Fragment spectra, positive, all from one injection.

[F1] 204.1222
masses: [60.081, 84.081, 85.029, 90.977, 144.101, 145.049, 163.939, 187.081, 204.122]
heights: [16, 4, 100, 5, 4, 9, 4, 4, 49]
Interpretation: The ion is C9H18NO4+. Likely class: Carboxylic acids and derivatives. (p = 1.00). Retention time: 74 s.
Peak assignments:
  204.122 = C9H18NO4+ (precursor)
  145.049 = C6H9O4+ (C3H9N lost)
  144.101 = C7H14NO2+ (C2H4O2 lost)
  85.029 = C4H5O2+ (C5H13NO2 lost)
  84.081 = C5H10N+ (C4H8O4 lost)
  60.081 = C3H10N+ (C6H8O4 lost)

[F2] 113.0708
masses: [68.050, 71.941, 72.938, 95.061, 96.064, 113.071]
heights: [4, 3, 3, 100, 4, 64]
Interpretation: Likely formula C5H8N2O ([M+H]+, ion C5H9N2O+). Likely class: Azoles. (p = 0.97). Retention time: 78 s.
Peak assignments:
  113.071 = C5H9N2O+ (precursor)
  95.061 = C5H7N2+ (H2O lost)
Possible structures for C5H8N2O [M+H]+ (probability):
  OCCc1c[nH]cn1 (0.25)
  something else (0.75)

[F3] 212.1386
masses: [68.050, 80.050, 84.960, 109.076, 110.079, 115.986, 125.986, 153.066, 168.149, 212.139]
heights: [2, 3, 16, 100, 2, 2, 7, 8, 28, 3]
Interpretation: The ion is C10H18N3O2+. Likely class: Carboxylic acids and derivatives. (p = 1.00). Retention time: 72 s.
Peak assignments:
  212.139 = C10H18N3O2+ (precursor)
  168.149 = C9H18N3+ (CO2 lost)
  153.066 = C7H9N2O2+ (C3H9N lost)
  109.076 = C6H9N2+ (C4H9NO2 lost)
Possible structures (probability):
  Cn1cncc1CC(C(=O)O)[N+](C)(C)C as [M]+ (in silico) (0.14)
  CCCNC(Cc1cncn1C)C(=O)O as [M+H]+ (0.08)
  something else (0.78)

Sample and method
Listed for the study as a whole: Bacteria, Fungi
MS platform: Q Exactive Plus
Run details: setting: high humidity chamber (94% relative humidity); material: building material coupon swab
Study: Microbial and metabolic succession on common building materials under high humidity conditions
Tags: metabolomics, built environment
